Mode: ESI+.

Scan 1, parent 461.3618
95.085 56 [C7H11+]
109.101 108 [C8H13+]
123.116 81 [C9H15+]
149.023 999 [C8H5O3+]
149.059 73 [C9H9O2+]
149.132 50 [C11H17+]
177.090 64 [C11H13O2+]
Annotation?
Composition C29H49O4+; not identified further. Likely class: Benzene and substituted derivatives. Confidence 0.98. tR 52.7 min.

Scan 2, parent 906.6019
95.085 171 [C7H11+]
116.003 69
119.084 69 [C9H11+]
184.072 999 [C5H15NO4P+]
187.143 123
235.083 162
276.695 79
280.093 113 [C10H19NO6P+]
309.278 149 [C20H37O2+]
310.080 188
357.242 84
364.257 93 [C18H39NO4P+]
640.537 134 [C38H75NO4P+]
650.549 70
Best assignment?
phosphatidylcholine; PC 46:12; C54H84NO8P; [M+H]+. tR 52.9 min.

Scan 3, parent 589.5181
93.070 260 [C7H9+]
95.085 981 [C7H11+]
97.101 554 [C7H13+]
107.085 262 [C8H11+]
109.101 697 [C8H13+]
111.117 338 [C8H15+]
121.101 788 [C9H13+]
123.117 320 [C9H15+]
135.116 773 [C10H15+]
137.132 179 [C10H17+]
149.132 379 [C11H17+]
251.236 262 [C17H31O+]
265.252 251 [C18H33O+]
589.517 999 [C38H69O4+ precursor]
Best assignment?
C38H69O4+; most likely C38H70O5 as [M+H-H2O]+. No structure assigned. Likely class: Glycerolipids. Confidence 0.94. tR 49.5 min.

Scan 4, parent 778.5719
91.054 47 [C7H7+]
93.070 59 [C7H9+]
95.085 65 [C7H11+]
105.070 41 [C8H9+]
107.085 47 [C8H11+]
119.085 52 [C9H11+]
121.101 56 [C9H13+]
131.085 41 [C10H11+]
133.101 50 [C10H13+]
294.315 115 [C20H40N+]
387.288 999 [C25H39O3+]
392.292 194
Best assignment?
Composition C45H81NO7P+; not identified further. Likely class: Glycerophospholipids. Confidence 1.00. tR 59.7 min.

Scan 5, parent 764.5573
184.073 999 [C5H15NO4P+]
185.076 330
186.077 318
187.081 72
378.275 50
387.288 344 [C25H39O3+]
500.394 70
Best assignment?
Lipid: PC O-36:6 (C44H78NO7P, [M+H]+). Sum composition; the individual chains are not resolved. tR 58.3 min.

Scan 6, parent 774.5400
184.073 999 [C5H15NO4P+]
185.076 204
186.077 91
198.088 464 [C6H17NO4P+]
292.300 43 [C20H38N+]
385.273 210
390.275 54
What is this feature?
Composition C45H77NO7P+; not identified further. Likely class: Glycerophospholipids. Confidence 0.99. tR 56.9 min.

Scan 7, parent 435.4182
95.085 679 [C7H11+]
97.101 478 [C7H13+]
109.101 966 [C8H13+]
111.117 475 [C8H15+]
123.117 940 [C9H15+]
137.132 999 [C10H17+]
141.091 223 [C8H13O2+]
151.148 455 [C11H19+]
165.127 263 [C11H17O+]
165.163 352 [C12H21+]
179.179 322 [C13H23+]
183.137 575 [C11H19O2+]
417.408 366 [C29H53O+ loss of H2O]
435.418 449 [C29H55O2+ precursor]
What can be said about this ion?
Composition C29H55O2+; not identified further. Confidence 0.93. tR 53.9 min.

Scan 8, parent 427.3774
95.086 96 [C7H11+]
97.101 106 [C7H13+]
101.060 180 [C5H9O2+]
111.044 176 [C6H7O2+]
111.117 77 [C8H15+]
121.101 378 [C9H13+]
129.054 99 [C6H9O3+]
139.111 999 [C9H15O+]
149.096 95 [C10H13O+]
185.116 857 [C10H17O3+]
203.127 806 [C10H19O4+]
301.215 63
381.391 99
409.422 93
Identity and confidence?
C26H51O4+; most likely C26H50O4 as [M+H]+. No structure assigned. Likely class: Fatty Acyls. Confidence 0.96. tR 49.9 min.
Possible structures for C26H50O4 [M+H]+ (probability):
bis (2ethylhexyl) sebacate, CCCCC(CC)COC(=O)CCCCCCCCC(=O)OCC(CC)CCCC, p=22%
Dioctyl sebacate, CCCCCCCCOC(=O)CCCCCCCCC(=O)OCCCCCCCC, p=9%
not listed, p=69%

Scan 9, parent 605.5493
95.085 715 [C7H11+]
97.101 397 [C7H13+]
107.085 104 [C8H11+]
109.101 531 [C8H13+]
111.117 229 [C8H15+]
121.101 284 [C9H13+]
123.117 253 [C9H15+]
135.116 289 [C10H15+]
137.132 111 [C10H17+]
149.132 150 [C11H17+]
247.241 122 [C18H31+]
264.268 232
265.253 265 [C18H33O+]
605.548 999 [C39H73O4+ precursor]
What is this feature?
C39H73O4+; most likely C39H74O5 as [M+H-H2O]+. No structure assigned. Likely class: Glycerolipids. Confidence 0.94. tR 56.2 min.

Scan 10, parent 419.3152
95.085 48 [C7H11+]
109.101 60 [C8H13+]
123.117 62 [C9H15+]
149.023 999 [C8H5O3+]
153.054 63 [C8H9O3+]
What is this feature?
C26H43O4+; most likely C26H42O4 as [M+H]+. No structure assigned. Likely class: Benzene and substituted derivatives. Confidence 0.93. tR 45.8 min.
Possible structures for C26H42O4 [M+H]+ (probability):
Diisononyl phthalate, CC(C)CCCCCCOC(=O)c1ccccc1C(=O)OCCCCCCC(C)C, p=30%
Octyl decyl phthalate, CCCCCCCCCCOC(=O)c1ccccc1C(=O)OCCCCCCCC, p=3%
Dinonyl phthalate, CCCCCCCCCOC(=O)c1ccccc1C(=O)OCCCCCCCCC, p=3%
not listed, p=64%

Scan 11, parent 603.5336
93.070 92 [C7H9+]
95.085 513 [C7H11+]
97.101 213 [C7H13+]
107.085 87 [C8H11+]
109.101 354 [C8H13+]
111.117 127 [C8H15+]
121.101 200 [C9H13+]
123.117 205 [C9H15+]
135.116 195 [C10H15+]
137.132 105 [C10H17+]
149.132 103 [C11H17+]
263.236 117 [C18H31O+]
265.252 147 [C18H33O+]
603.532 999 [C39H71O4+ precursor]
What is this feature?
C39H71O4+; most likely C39H72O5 as [M+H-H2O]+. No structure assigned. Likely class: Glycerolipids. Confidence 0.92. tR 58.6 min.

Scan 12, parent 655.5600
91.054 572 [C7H7+]
93.070 417 [C7H9+]
95.085 927 [C7H11+]
97.101 311 [C7H13+]
105.070 544 [C8H9+]
107.085 263 [C8H11+]
109.101 571 [C8H13+]
119.085 665 [C9H11+]
123.117 298 [C9H15+]
131.085 253 [C10H11+]
133.101 463 [C10H13+]
147.116 252 [C11H15+]
203.179 346 [C15H23+]
655.563 999 [C43H75O4+ precursor]
Identity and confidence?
C43H75O4+; most likely C43H76O5 as [M+H-H2O]+. No structure assigned. Likely class: Glycerolipids. Confidence 0.97. tR 54.3 min.

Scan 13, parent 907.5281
265.008 45 [C6H11NaO8P+]
283.018 999
339.289 66
625.518 130
647.500 143
What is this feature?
C47H81NaO13P+; most likely C47H81O13P as [M+Na]+. No structure assigned. Likely class: Glycerophospholipids. Confidence 0.98. tR 48.2 min.

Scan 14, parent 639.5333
91.054 772 [C7H7+]
93.070 558 [C7H9+]
95.085 999 [C7H11+]
97.101 360 [C7H13+]
105.070 502 [C8H9+]
107.085 337 [C8H11+]
109.101 563 [C8H13+]
117.070 397 [C9H9+]
119.085 562 [C9H11+]
121.101 373 [C9H13+]
123.117 224 [C9H15+]
131.085 524 [C10H11+]
133.101 362 [C10H13+]
145.101 292 [C11H13+]
Best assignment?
Best ion formula, uncertain: C42H71O4+. tR 50.6 min.

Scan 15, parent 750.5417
91.054 95 [C7H7+]
93.070 100 [C7H9+]
95.085 117 [C7H11+]
105.070 84 [C8H9+]
119.085 132 [C9H11+]
121.101 95 [C9H13+]
133.101 92 [C10H13+]
203.179 98 [C15H23+]
266.283 113 [C18H36N+]
292.299 94 [C20H38N+]
361.273 494 [C23H37O3+]
364.260 191
387.288 999 [C25H39O3+]
390.276 197
Best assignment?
Composition C43H77NO7P+; not identified further. Likely class: Glycerophospholipids. Confidence 1.00. tR 57.1 min.

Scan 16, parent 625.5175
91.054 593 [C7H7+]
93.070 469 [C7H9+]
95.085 999 [C7H11+]
105.070 467 [C8H9+]
107.085 309 [C8H11+]
109.101 591 [C8H13+]
117.070 361 [C9H9+]
119.085 538 [C9H11+]
121.101 405 [C9H13+]
131.085 426 [C10H11+]
133.101 330 [C10H13+]
135.117 327 [C10H15+]
339.289 639 [C21H39O3+]
625.517 725 [C41H69O4+ precursor]
What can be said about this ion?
C41H69O4+; most likely C41H70O5 as [M+H-H2O]+. No structure assigned. Likely class: Glycerolipids. Confidence 0.98. tR 55.5 min.

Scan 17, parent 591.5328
95.085 406 [C7H11+]
97.101 235 [C7H13+]
109.101 310 [C8H13+]
111.117 143 [C8H15+]
121.101 176 [C9H13+]
123.117 158 [C9H15+]
135.116 185 [C10H15+]
137.132 79 [C10H17+]
149.132 90 [C11H17+]
253.252 75 [C17H33O+]
265.252 154 [C18H33O+]
535.287 190
535.355 64
591.533 999 [C38H71O4+ precursor]
Best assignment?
C38H71O4+; most likely C38H72O5 as [M+H-H2O]+. No structure assigned. Likely class: Glycerolipids. Confidence 0.94. tR 58.6 min.

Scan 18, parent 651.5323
91.054 363 [C7H7+]
93.070 377 [C7H9+]
95.085 650 [C7H11+]
97.101 276 [C7H13+]
105.070 350 [C8H9+]
107.085 300 [C8H11+]
109.101 414 [C8H13+]
117.070 266 [C9H9+]
119.085 311 [C9H11+]
121.101 440 [C9H13+]
131.085 397 [C10H11+]
135.116 329 [C10H15+]
145.101 246 [C11H13+]
651.533 999 [C43H71O4+ precursor]
Best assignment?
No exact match. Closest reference: DG 36:6 ([M+H-H2O]+ 595.4721), shifted by +56.0626 (+C4H8). That gives C43H71O4+. The formula is firmer than the structure. tR 48.7 min.

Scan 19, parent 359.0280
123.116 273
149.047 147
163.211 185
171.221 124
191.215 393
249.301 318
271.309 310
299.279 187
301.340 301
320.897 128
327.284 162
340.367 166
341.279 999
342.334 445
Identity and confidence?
No confident match or formula. tR 51.7 min.

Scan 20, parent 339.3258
95.085 999 [C7H11+]
97.101 997 [C7H13+]
109.101 926 [C8H13+]
111.117 861 [C8H15+]
121.101 456 [C9H13+]
123.117 486 [C9H15+]
125.132 245 [C9H17+]
135.116 459 [C10H15+]
137.132 218 [C10H17+]
149.132 413 [C11H17+ loss of C11H26O2]
163.147 252 [C12H19+ loss of C10H24O2]
265.251 225 [C18H33O+ loss of C4H10O]
304.305 203
322.318 251
What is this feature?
C22H43O2+; most likely C22H42O2 as [M+H]+. No structure assigned. Confidence 0.92. tR 45.4 min.

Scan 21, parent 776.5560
91.054 86 [C7H7+]
93.070 98 [C7H9+]
95.085 110 [C7H11+]
105.070 68 [C8H9+]
107.085 77 [C8H11+]
109.101 57 [C8H13+]
119.085 84 [C9H11+]
121.101 77 [C9H13+]
131.085 64 [C10H11+]
133.101 69 [C10H13+]
184.073 296 [C5H15NO4P+]
292.299 185 [C20H38N+]
387.289 999 [C25H39O3+]
390.276 222
Which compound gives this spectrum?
Composition C45H79NO7P+; not identified further. Likely class: Glycerophospholipids. Confidence 1.00. tR 57.3 min.

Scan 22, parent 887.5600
95.086 122 [C7H11+]
184.072 235
227.200 175 [C14H27O2+]
233.068 105
286.226 91
298.991 133
341.244 152
341.304 170 [C21H41O3+]
342.250 199
342.308 139
345.276 228 [C23H37O2+]
553.498 113 [C38H65O2+]
571.508 117 [C38H67O3+]
627.531 999
Best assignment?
C47H84O13P+; most likely C47H83O13P as [M+H]+. No structure assigned. Likely class: Glycerophospholipids. Confidence 0.90. tR 49.9 min.

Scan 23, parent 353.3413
95.085 416 [C7H11+]
97.101 374 [C7H13+]
109.101 516 [C8H13+]
111.080 120 [C7H11O+]
111.117 291 [C8H15+]
121.101 172 [C9H13+]
123.117 322 [C9H15+]
135.116 142 [C10H15+]
137.132 132 [C10H17+]
149.132 195 [C11H17+]
151.147 171 [C11H19+]
285.278 510 [C18H37O2+ loss of C5H8]
317.319 143 [C23H41+ loss of 2 H2O]
335.330 999 [C23H43O+ loss of H2O]
Best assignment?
C23H45O2+; most likely C23H44O2 as [M+H]+. No structure assigned. Confidence 0.83. tR 46.3 min.

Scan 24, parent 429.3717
149.096 74 [C10H13O+]
163.111 188 [C11H15O+]
165.091 999 [C10H13O2+]
175.111 55 [C12H15O+]
177.090 94 [C11H13O2+]
191.106 110 [C12H15O2+]
205.122 149 [C13H17O2+]
219.137 116 [C14H19O2+]
233.153 70 [C15H21O2+ loss of C14H28]
289.216 55 [C19H29O2+ loss of C10H20]
303.231 53 [C20H31O2+ loss of C9H18]
401.341 59 [C27H45O2+ loss of C2H4]
411.361 46 [C29H47O+ loss of H2O]
429.372 574 [C29H49O2+ precursor]
Identity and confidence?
Composition C29H49O2+; not identified further. Likely class: Prenol lipids. Confidence 0.99. tR 48.7 min.

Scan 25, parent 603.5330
93.070 88 [C7H9+]
95.085 546 [C7H11+]
97.101 198 [C7H13+]
107.085 89 [C8H11+]
109.101 357 [C8H13+]
111.117 105 [C8H15+]
121.101 141 [C9H13+]
123.117 242 [C9H15+]
133.101 69 [C10H13+]
135.116 122 [C10H15+]
137.132 107 [C10H17+]
149.132 85 [C11H17+]
263.236 142 [C18H31O+]
603.532 999 [C39H71O4+ precursor]
Annotation?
C39H71O4+; most likely C39H72O5 as [M+H-H2O]+. No structure assigned. Likely class: Glycerolipids. Confidence 0.92. tR 52.1 min.

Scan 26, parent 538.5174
149.044 906
151.041 209
184.072 165
264.267 608 [C18H34N+]
281.051 441
282.051 259
282.280 175 [C18H36NO+]
283.048 548
299.061 711
300.062 314
301.058 999
346.973 230
361.027 192
417.033 811
What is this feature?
Cer 18:1;O2/16:0, C34H67NO3, [M+H]+; ceramide by its class-specific fragments. Double-bond positions are not determined. tR 57.1 min.

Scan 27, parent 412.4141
109.101 49 [C8H13+]
301.140 96
326.341 46 [C21H44NO+ loss of C5H10O]
338.377 84 [C23H48N+ loss of C3H6O2]
394.403 999 [C26H52NO+ loss of H2O]
412.415 249 [C26H54NO2+ precursor]
Which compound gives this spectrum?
Ion C26H54NO2+; neutral C26H53NO2, RDBE 1; structure open. tR 49.6 min.

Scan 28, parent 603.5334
93.070 81 [C7H9+]
95.085 486 [C7H11+]
97.101 274 [C7H13+]
107.085 101 [C8H11+]
109.101 351 [C8H13+]
111.117 158 [C8H15+]
121.101 281 [C9H13+]
123.117 146 [C9H15+]
135.116 300 [C10H15+]
149.132 160 [C11H17+]
163.148 80 [C12H19+]
247.241 152 [C18H31+]
265.252 407 [C18H33O+]
603.533 999 [C39H71O4+ precursor]
Annotation?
C39H71O4+; most likely C39H72O5 as [M+H-H2O]+. No structure assigned. Likely class: Glycerolipids. Confidence 0.96. tR 51.1 min.

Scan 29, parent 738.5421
91.054 444 [C7H7+]
93.070 401 [C7H9+]
95.085 430 [C7H11+]
105.070 383 [C8H9+]
107.085 274 [C8H11+]
119.085 521 [C9H11+]
121.101 303 [C9H13+]
129.054 395 [C6H9O3+]
133.101 373 [C10H13+]
184.073 400 [C5H15NO4P+]
203.179 327 [C15H23+]
280.299 999 [C19H38N+]
361.273 657 [C23H37O3+]
378.276 480
What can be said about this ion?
Composition C42H77NO7P+; not identified further. Likely class: Glycerophospholipids. Confidence 1.00. tR 57.6 min.

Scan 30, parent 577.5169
95.085 497 [C7H11+]
97.101 231 [C7H13+]
107.085 56 [C8H11+]
109.101 340 [C8H13+]
111.117 113 [C8H15+]
121.101 180 [C9H13+]
123.117 172 [C9H15+]
135.116 182 [C10H15+]
137.132 76 [C10H17+]
149.132 90 [C11H17+]
239.236 145 [C16H31O+]
247.241 82 [C18H31+]
265.252 205 [C18H33O+]
577.517 999 [C37H69O4+ precursor]
Identity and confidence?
Composition C37H69O4+; not identified further. Likely class: Glycerolipids. Confidence 1.00. tR 57.2 min.

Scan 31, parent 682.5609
252.268 125 [C17H34N+]
264.268 999 [C18H34N+]
282.279 124 [C18H36NO+]
504.514 50 [C34H66NO+ loss of C6H10O6]
520.508 42 [C34H66NO2+ loss of C6H10O5]
Annotation?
C40H76NO7+; most likely C40H77NO8 as [M+H-H2O]+. No structure assigned. Likely class: Sphingolipids. Confidence 0.99. tR 53.7 min.

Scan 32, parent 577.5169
95.085 440 [C7H11+]
97.101 207 [C7H13+]
109.101 332 [C8H13+]
111.117 90 [C8H15+]
121.101 128 [C9H13+]
123.117 169 [C9H15+]
135.116 132 [C10H15+]
137.132 85 [C10H17+]
149.132 80 [C11H17+]
151.148 56 [C11H19+]
239.236 134 [C16H31O+]
247.241 72 [C18H31+]
265.252 191 [C18H33O+]
577.517 999 [C37H69O4+ precursor]
Identity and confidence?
Composition C37H69O4+; not identified further. Likely class: Glycerolipids. Confidence 1.00. tR 50.4 min.

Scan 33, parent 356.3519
95.086 102 [C7H11+]
97.101 182 [C7H13+]
149.132 101 [C11H17+]
163.148 85 [C12H19+ loss of C10H27NO2]
285.009 95
286.010 263
294.316 222 [C20H40N+ loss of C2H6O2]
303.306 148 [C22H39+ loss of 2 H2O + NH3]
312.363 124 [C21H46N+ loss of CO2]
313.332 90
314.343 90 [C20H44NO+ loss of C2H2O]
321.315 178 [C22H41O+ loss of H2O + NH3]
326.341 877 [C21H44NO+ loss of CH2O]
338.342 999 [C22H44NO+ loss of H2O]
Identity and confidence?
C22H46NO2+; most likely C22H45NO2 as [M+H]+. No structure assigned. Confidence 0.91. tR 47.5 min.

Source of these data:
Sample origin: Homo sapiens
MS platform: LTQ Orbitrap Velos
This injection: time: 48 h; treatment: icMERS-CoV infection; method: lipidomics LC-MS/MS, HSST3 column, positive mode; material: primary lung fibroblasts
Dataset: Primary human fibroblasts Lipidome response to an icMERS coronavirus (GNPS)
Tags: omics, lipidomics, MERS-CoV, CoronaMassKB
